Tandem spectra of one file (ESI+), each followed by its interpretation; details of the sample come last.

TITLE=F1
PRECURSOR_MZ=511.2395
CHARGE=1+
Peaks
• 56.0497 : 33
• 70.0651 : 187 C4H8N+
• 72.0807 : 34
• 74.0599 : 125 C3H8NO+
• 84.0443 : 54 C4H6NO+
• 84.0807 : 27
• 86.0963 : 97 C5H12N+
• 110.0710 : 54 C5H8N3+
• 119.0490 : 96 C8H7O+
• 129.0656 : 48 C5H9N2O2+
• 136.0755 : 1000 C8H10NO+
• 171.0763 : 63 C7H11N2O3+
• 189.0868 : 45 C7H13N2O4+
• 217.0814 : 122 C8H13N2O5+
• 251.1014 : 32
• 295.1646 : 187 C15H23N2O4+
• 342.7052 : 23
• 380.1440 : 61 C17H22N3O7+ loss of C6H13NO2
//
Likely formula C23H34N4O9 ([M+H]+, ion C23H35N4O9+). Class: Polypeptides. Eluted at 232 s.
Structure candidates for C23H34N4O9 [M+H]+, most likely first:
  CC(C)CC(NC(=O)C(Cc1ccc(O)cc1)NC(=O)C(CC(=O)O)NC(=O)C(N)C(C)O)C(=O)O (in silico), p=0.06
  CCC(C)C(NC(=O)C(Cc1ccc(O)cc1)NC(=O)C(CC(=O)O)NC(=O)C(N)C(C)O)C(=O)O (in silico), p=0.06
  none of these, p=0.88

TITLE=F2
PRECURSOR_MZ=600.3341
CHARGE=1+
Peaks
• 70.0650 : 223 C4H8N+
• 72.0807 : 294 C4H10N+
• 84.0443 : 81 C4H6NO+
• 84.0806 : 95 C5H10N+
• 86.0963 : 1000 C5H12N+
• 110.0711 : 60 C5H8N3+
• 116.0706 : 132 C5H10NO2+
• 120.0806 : 113 C8H10N+
• 141.0657 : 66 C6H9N2O2+
• 141.1021 : 70 C7H13N2O+
• 143.1179 : 75 C7H15N2O+
• 169.0968 : 112 C8H13N2O2+
• 255.1079 : 60
• 368.1917 : 67
• 439.2657 : 117
• 457.2761 : 113 C20H37N6O6+ loss of C6H9NO3
• 467.2603 : 567 C21H35N6O6+ loss of C5H11NO3
• 485.2711 : 148 C21H37N6O7+ loss of C5H9NO2
//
The ion is C26H46N7O9+. Another ion of the same compound would help confirm this. Eluted at 233 s.

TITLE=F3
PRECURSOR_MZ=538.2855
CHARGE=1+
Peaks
• 55.0544 : 97 C4H7+
• 69.0335 : 129 C4H5O+
• 70.0650 : 1000
• 72.0806 : 290
• 84.0806 : 167
• 86.0962 : 436
• 110.0711 : 699
• 115.0388 : 119 C5H7O3+
• 120.0807 : 485
• 133.0493 : 108 C5H9O4+
• 133.1010 : 132 C10H13+
• 167.1428 : 97 C11H19O+
• 185.0917 : 130
• 191.1427 : 114 C13H19O+
• 209.1535 : 565 C13H21O2+
• 223.1556 : 102 C13H21NO2+•
• 227.1632 : 115 C13H23O3+
• 251.1498 : 115
//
The ion is C24H44NO12+. Eluted at 234 s.

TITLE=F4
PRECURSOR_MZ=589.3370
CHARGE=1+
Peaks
• 56.0497 : 146 C3H6N+
• 72.0807 : 405 C4H10N+
• 86.0963 : 1000 C5H12N+
• 87.0552 : 182 C3H7N2O+
• 104.0527 : 335 C4H10NS+
• 124.1120 : 167 C8H14N+
• 127.0865 : 89 C6H11N2O+
• 141.1021 : 126 C7H13N2O+
• 169.0971 : 105 C8H13N2O2+
• 169.1334 : 471 C9H17N2O+
• 186.1234 : 370 C8H16N3O2+
• 214.1183 : 274 C9H16N3O3+
• 217.1366 : 395 C10H21N2OS+
• 245.1313 : 199
• 246.0901 : 103
• 359.1737 : 474 C15H27N4O4S+
• 430.2473 : 240 C19H36N5O4S+ loss of C7H13NO3
• 458.2424 : 224 C20H36N5O5S+ loss of C6H13NO2
//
Likely formula C26H48N6O7S ([M+H]+, ion C26H49N6O7S+). Eluted at 261 s.

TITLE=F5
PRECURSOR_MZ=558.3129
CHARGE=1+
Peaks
• 70.0651 : 1000 C4H8N+
• 71.0684 : 45
• 72.0807 : 158 C4H10N+
• 74.0599 : 158 C3H8NO+
• 84.0442 : 95 C4H6NO+
• 84.0807 : 79 C5H10N+
• 86.0963 : 668 C5H12N+
• 110.0711 : 83 C5H8N3+
• 116.0703 : 60 C5H10NO2+
• 120.0808 : 77 C8H10N+
• 181.0971 : 107 C9H13N2O2+
• 209.0906 : 82
• 213.1232 : 127 C10H17N2O3+
• 214.1267 : 79
• 215.1411 : 52
• 219.1338 : 110 C9H19N2O4+
• 423.2219 : 74 C20H31N4O6+ loss of C5H13NO3
• 558.3148 : 72 C25H44N5O9+ (precursor)
//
Likely formula C25H43N5O9 ([M+H]+, ion C25H44N5O9+). Class: Polypeptides. Eluted at 236 s.
Structure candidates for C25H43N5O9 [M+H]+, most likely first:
  CCC(C)C(NC(=O)C1CCCN1C(=O)C(N)CCC(=O)O)C(=O)NC(C(=O)NC(C(=O)O)C(C)C)C(C)O (in silico), p=0.11
  none of these, p=0.89

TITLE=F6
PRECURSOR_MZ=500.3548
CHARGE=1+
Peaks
• 60.0558 : 60
• 69.0698 : 62 C5H9+
• 70.0651 : 562 C4H8N+
• 72.0807 : 312 C4H10N+
• 84.0442 : 51 C4H6NO+
• 84.0807 : 97 C5H10N+
• 86.0963 : 1000 C5H12N+
• 87.0552 : 47
• 116.0704 : 94 C5H10NO2+
• 129.1020 : 68 C6H13N2O+
• 142.0974 : 70
• 158.0921 : 78 C6H12N3O2+
• 175.1188 : 188 C6H15N4O2+
• 185.1646 : 65 C10H21N2O+
• 199.1803 : 122 C11H23N2O+
• 227.1748 : 59 C12H23N2O2+
• 257.1609 : 67 C11H21N4O3+
• 500.3544 : 982 C23H46N7O5+ (precursor)
//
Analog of leucylisoleucylarginine (CCC(C)C(NC(=O)C(N)CC(C)C)C(=O)NC(CCCN=C(N)N)C(=O)O); mass difference +99.0684, +C5H9NO. That gives C23H45N7O5 ([M+H]+). Treat the relationship as a lead only. Eluted at 205 s.

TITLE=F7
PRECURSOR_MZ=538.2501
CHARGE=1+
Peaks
• 70.0650 : 81 C4H8N+
• 72.0806 : 80 C4H10N+
• 84.0443 : 30
• 84.0806 : 36
• 86.0963 : 499 C5H12N+
• 110.0711 : 58 C5H8N3+
• 120.0806 : 1000 C8H10N+
• 136.0755 : 92 C8H10NO+
• 159.1127 : 71 C7H15N2O2+
• 177.1018 : 41 C10H13N2O+
• 187.1075 : 41 C8H15N2O3+
• 201.1231 : 85 C9H17N2O3+
• 205.0970 : 70 C11H13N2O2+
• 300.1914 : 31
• 320.1233 : 282 C15H18N3O5+
• 405.2118 : 132
• 433.2062 : 58 C21H29N4O6+ loss of C3H7NO3
• 538.2458 : 34 C24H36N5O9+ (precursor)
//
Likely formula C24H35N5O9 ([M+H]+, ion C24H36N5O9+). Class: Polypeptides. Eluted at 227 s.

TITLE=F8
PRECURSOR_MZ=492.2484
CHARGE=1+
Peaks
• 56.0497 : 475 C3H6N+
• 61.0108 : 293 C2H5S+
• 70.0650 : 528 C4H8N+
• 74.0600 : 422 C3H8NO+
• 83.0601 : 281 C4H7N2+
• 84.0443 : 1000 C4H6NO+
• 86.0963 : 825 C5H12N+
• 101.0708 : 896 C4H9N2O+
• 104.0527 : 526 C4H10NS+
• 110.0713 : 153 C5H8N3+
• 112.0756 : 320 C6H10NO+
• 129.0656 : 186 C5H9N2O2+
• 160.0789 : 383 C7H14NOS+
• 197.1283 : 307 C10H17N2O2+
• 242.1496 : 541 C11H20N3O3+
• 243.1333 : 373 C11H19N2O4+
• 260.1601 : 458 C11H22N3O4+
• 343.1431 : 198 C14H23N4O4S+ loss of C6H15NO3
//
Likely formula C20H37N5O7S ([M+H]+, ion C20H38N5O7S+). Class: Carboxylic acids and derivatives. Eluted at 218 s.

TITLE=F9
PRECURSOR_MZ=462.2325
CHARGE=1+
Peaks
• 69.0334 : 75 C4H5O+
• 70.0651 : 124
• 72.0808 : 80
• 84.0807 : 78
• 85.0282 : 73 C4H5O2+
• 86.0963 : 163
• 95.0490 : 87 C6H7O+
• 105.0697 : 87 C8H9+
• 119.0855 : 136 C9H11+
• 121.0646 : 71 C8H9O+
• 131.0854 : 69 C10H11+
• 135.0804 : 114 C9H11O+
• 161.0957 : 71 C11H13O+
• 175.0752 : 113 C11H11O2+
• 187.1111 : 80 C13H15O+
• 203.1064 : 95 C13H15O2+
• 247.1323 : 258 C15H19O3+
• 265.1428 : 1000 C15H21O4+ loss of C6H15NO6
//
The ion is C21H36NO10+. Class: Prenol lipids. Eluted at 206 s.

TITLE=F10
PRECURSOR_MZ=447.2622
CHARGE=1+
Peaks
• 56.0496 : 72 C3H6N+
• 61.0108 : 45 C2H5S+
• 69.0698 : 72 C5H9+
• 70.0650 : 130 C4H8N+
• 72.0808 : 35
• 84.0443 : 30
• 84.0806 : 27
• 86.0963 : 1000 C5H12N+
• 104.0527 : 116 C4H10NS+
• 124.1120 : 87 C8H14N+
• 169.1333 : 232 C9H17N2O+
• 172.1152 : 63 C9H18NS+
• 173.1286 : 33
• 203.1387 : 212 C9H19N2O3+
• 217.1366 : 244 C10H21N2OS+
• 245.1313 : 236
• 261.1258 : 34
• 358.2159 : 26
//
Likely formula C20H38N4O5S ([M+H]+, ion C20H39N4O5S+). Eluted at 246 s.

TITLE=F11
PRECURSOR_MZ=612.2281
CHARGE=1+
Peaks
• 70.0651 : 787
• 72.0806 : 173
• 81.0334 : 206 C5H5O+
• 86.0963 : 306
• 107.0493 : 104 C7H7O+
• 110.0711 : 110
• 117.0697 : 135 C9H9+
• 145.0646 : 335 C10H9O+
• 167.0702 : 571 C9H11O3+
• 173.0596 : 626 C11H9O2+
• 190.0625 : 361 C11H10O3+•
• 205.0857 : 1000 C12H13O3+
• 217.0855 : 485 C13H13O3+
• 229.1554 : 150
• 235.0961 : 414 C13H15O4+
• 265.1068 : 498 C14H17O5+
• 383.1490 : 108 C22H23O6+
• 401.1581 : 163 C22H25O7+
//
The ion is C28H38NO14+. Eluted at 266 s.

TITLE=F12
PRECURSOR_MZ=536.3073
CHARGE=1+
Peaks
• 70.0651 : 303 C4H8N+
• 72.0807 : 205 C4H10N+
• 84.0440 : 61 C4H6NO+
• 84.0807 : 65 C5H10N+
• 86.0963 : 589 C5H12N+
• 106.0650 : 113 C7H8N+
• 110.0712 : 68 C5H8N3+
• 115.0863 : 102 C5H11N2O+
• 118.0861 : 87 C5H12NO2+
• 119.0491 : 76 C8H7O+
• 120.0807 : 135 C8H10N+
• 136.0756 : 1000 C8H10NO+
• 143.0811 : 169 C6H11N2O2+
• 249.1592 : 294 C14H21N2O2+
• 260.1604 : 102 C11H22N3O4+
• 277.1538 : 254 C15H21N2O3+
• 348.1910 : 200 C18H26N3O4+ loss of C8H16N2O3
• 419.2280 : 69 C21H31N4O5+ loss of C5H11NO2
//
Likely formula C26H41N5O7 ([M+H]+, ion C26H42N5O7+). Class: Carboxylic acids and derivatives. Eluted at 242 s.

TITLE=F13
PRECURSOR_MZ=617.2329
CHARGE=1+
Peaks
• 70.0651 : 114 C4H8N+
• 72.0807 : 79 C4H10N+
• 84.0442 : 30
• 84.0807 : 43 C5H10N+
• 86.0963 : 240 C5H12N+
• 89.0384 : 62 C7H5+
• 102.0548 : 21
• 110.0710 : 45
• 117.0334 : 203 C8H5O+
• 120.0807 : 31
• 136.0757 : 109 C8H10NO+
• 145.0283 : 556 C9H5O2+
• 149.0597 : 70 C9H9O2+
• 177.0544 : 1000 C10H9O3+
• 181.0495 : 75 C9H9O4+
• 265.1544 : 84 C14H21N2O3+
• 441.1891 : 157 C25H29O7+ loss of C5H8N2O5
• 617.2307 : 26 C30H37N2O12+ (precursor)
//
Likely formula C30H36N2O12 ([M+H]+, ion C30H37N2O12+). Eluted at 258 s.
Structure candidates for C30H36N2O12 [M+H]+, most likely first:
  COc1cc(C=CC(=O)NCCCCNC(=O)C=Cc2ccc(OC3OC(C(=O)O)C(O)C(O)C3O)c(OC)c2)ccc1O (in silico), p=0.15
  none of these, p=0.85

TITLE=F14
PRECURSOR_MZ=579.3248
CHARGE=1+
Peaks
• 70.0651 : 387 C4H8N+
• 72.0807 : 83 C4H10N+
• 83.0603 : 64 C4H7N2+
• 84.0807 : 105 C5H10N+
• 86.0962 : 139 C5H12N+
• 110.0712 : 1000 C5H8N3+
• 127.0499 : 62 C5H7N2O2+
• 129.1023 : 53 C6H13N2O+
• 162.0660 : 52 C8H8N3O+
• 190.0604 : 59 C9H8N3O2+
• 207.0873 : 229 C9H11N4O2+
• 229.1540 : 100 C11H21N2O3+
• 234.0982 : 68 C10H12N5O2+
• 235.0824 : 152 C10H11N4O3+
• 252.1086 : 421 C10H14N5O3+
• 333.1660 : 231
• 351.1763 : 433 C15H23N6O4+
• 579.3231 : 288 C26H43N8O7+ (precursor)
//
Likely formula C26H42N8O7 ([M+H]+, ion C26H43N8O7+). Eluted at 212 s.

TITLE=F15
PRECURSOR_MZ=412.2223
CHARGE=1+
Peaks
• 55.0545 : 40
• 72.0807 : 460 C4H10N+
• 103.0541 : 22
• 120.0807 : 1000 C8H10N+
• 166.0860 : 35
• 219.1488 : 318 C13H19N2O+ loss of C10H11NO3
• 247.1435 : 157 C14H19N2O2+ loss of C9H11NO2
• 313.1539 : 74 C18H21N2O3+ loss of C5H9NO
//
Likely formula C23H29N3O4 ([M+H]+, ion C23H30N3O4+). Eluted at 268 s.
Structure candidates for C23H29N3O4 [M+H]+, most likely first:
  Val-Phe-Phe, CC(C)C(N)C(=O)NC(Cc1ccccc1)C(=O)NC(Cc1ccccc1)C(=O)O, p=0.30
  Phe-Val-Phe, CC(C)C(NC(=O)C(N)Cc1ccccc1)C(=O)NC(Cc1ccccc1)C(=O)O, p=0.04
  none of these, p=0.66

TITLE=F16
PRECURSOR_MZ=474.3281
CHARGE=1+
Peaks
• 56.0496 : 50 C3H6N+
• 70.0651 : 152 C4H8N+
• 72.0807 : 140 C4H10N+
• 74.0599 : 105 C3H8NO+
• 84.0442 : 60 C4H6NO+
• 84.0807 : 1000 C5H10N+
• 86.0963 : 342 C5H12N+
• 101.1073 : 50 C5H13N2+
• 102.0550 : 43 C4H8NO2+
• 129.1021 : 729 C6H13N2O+
• 132.1018 : 43 C6H14NO2+
• 187.1441 : 49 C9H19N2O2+
• 197.1646 : 73 C11H21N2O+
• 215.1384 : 46 C10H19N2O3+
• 233.1490 : 74 C10H21N2O4+
• 242.1855 : 91 C12H24N3O2+
• 244.0919 : 51 C9H14N3O5+
• 474.3280 : 517 C22H44N5O6+ (precursor)
//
Likely formula C22H43N5O6 ([M+H]+, ion C22H44N5O6+). Eluted at 222 s.

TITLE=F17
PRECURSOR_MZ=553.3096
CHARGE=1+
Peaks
• 70.0651 : 125 C4H8N+
• 72.0807 : 63 C4H10N+
• 83.0602 : 53 C4H7N2+
• 84.0806 : 58 C5H10N+
• 86.0963 : 320 C5H12N+
• 87.0552 : 101 C3H7N2O+
• 110.0712 : 1000 C5H8N3+
• 120.0807 : 54 C8H10N+
• 122.0712 : 77 C6H8N3+
• 143.1177 : 141 C7H15N2O+
• 190.0608 : 119 C9H8N3O2+
• 207.0873 : 94 C9H11N4O2+
• 235.0824 : 77 C10H11N4O3+
• 269.1603 : 134 C12H21N4O3+
• 394.2177 : 65
• 422.2140 : 66 C18H28N7O5+ loss of C6H13NO2
• 536.2813 : 62 C24H38N7O7+ loss of NH3
• 553.3079 : 524 C24H41N8O7+ (precursor)
//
Likely formula C24H40N8O7 ([M+H]+, ion C24H41N8O7+). Class: Polypeptides. Eluted at 209 s.

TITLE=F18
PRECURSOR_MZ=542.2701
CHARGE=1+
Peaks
• 69.0699 : 120 C5H9+
• 70.0651 : 340 C4H8N+
• 74.0600 : 121 C3H8NO+
• 84.0443 : 121 C4H6NO+
• 84.0807 : 119 C5H10N+
• 86.0963 : 1000 C5H12N+
• 97.0283 : 122 C5H5O2+
• 120.0806 : 185 C8H10N+
• 152.0704 : 149 C8H10NO2+
• 187.1438 : 122 C9H19N2O2+
• 265.1546 : 172 C14H21N2O3+
• 279.1336 : 113 C14H19N2O4+
• 279.1699 : 166 C15H23N2O3+
• 293.1493 : 186 C15H21N2O4+
• 295.1651 : 166 C15H23N2O4+
• 323.1599 : 135 C16H23N2O5+
• 458.2274 : 473 C24H32N3O6+ loss of CH8O4
• 488.2380 : 190 C25H34N3O7+ loss of 3 H2O
//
Likely formula C25H39N3O10 ([M+H]+, ion C25H40N3O10+). Class: Carboxylic acids and derivatives. Eluted at 242 s.
Structure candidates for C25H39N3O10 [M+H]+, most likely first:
  CCC(C)C(NC(=O)C(NCC(=O)C(O)C(O)C(O)CO)C(C)O)C(=O)NC(Cc1ccccc1)C(=O)O (in silico), p=0.17
  none of these, p=0.83

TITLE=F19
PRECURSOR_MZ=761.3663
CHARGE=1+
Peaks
• 55.0544 : 96 C4H7+
• 60.0445 : 145 C2H6NO+
• 70.0651 : 312 C4H8N+
• 72.0807 : 1000 C4H10N+
• 84.0442 : 111 C4H6NO+
• 84.0806 : 192 C5H10N+
• 86.0963 : 830 C5H12N+
• 88.0391 : 124 C3H6NO2+
• 127.0502 : 94 C5H7N2O2+
• 129.1021 : 140 C6H13N2O+
• 130.0496 : 71 C5H8NO3+
• 145.0607 : 100 C5H9N2O3+
• 175.0717 : 78
• 185.0549 : 104 C7H9N2O4+
• 185.1646 : 194 C10H21N2O+
• 213.1597 : 85 C11H21N2O2+
• 242.0763 : 69 C9H12N3O5+
• 761.3594 : 212 C31H53N8O14+ (precursor)
//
Likely formula C31H52N8O14 ([M+H]+, ion C31H53N8O14+). Class: Polypeptides. Eluted at 219 s.

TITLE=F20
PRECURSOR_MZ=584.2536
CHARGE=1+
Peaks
• 70.0651 : 717
• 79.0540 : 137 C6H7+
• 86.0963 : 350
• 107.0491 : 222 C7H7O+
• 109.1011 : 309 C8H13+
• 110.0713 : 136
• 117.0334 : 166 C8H5O+
• 120.0806 : 229
• 137.0959 : 548 C9H13O+
• 145.0282 : 520 C9H5O2+
• 147.0802 : 204 C10H11O+
• 161.0958 : 1000 C11H13O+
• 165.0908 : 950 C10H13O2+
• 177.0544 : 869 C10H9O3+
• 181.0492 : 153 C9H9O4+
• 207.1013 : 790 C12H15O3+
• 225.1117 : 663 C12H17O4+
• 387.1635 : 381 C18H27O9+ loss of C6H15NO6
//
The ion is C24H42NO15+. Eluted at 239 s.

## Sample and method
Source: Mus musculus
Mass spectrometer: Q Exactive
Study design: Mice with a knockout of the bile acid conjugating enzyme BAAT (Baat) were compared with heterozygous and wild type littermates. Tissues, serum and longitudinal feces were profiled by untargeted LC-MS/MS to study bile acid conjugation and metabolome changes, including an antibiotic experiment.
Extract: 70% methanol
Material: cecum
Dataset: BAAT knockout mouse metabolome
Tags: Mouse, bile acid, BAAT
MassIVE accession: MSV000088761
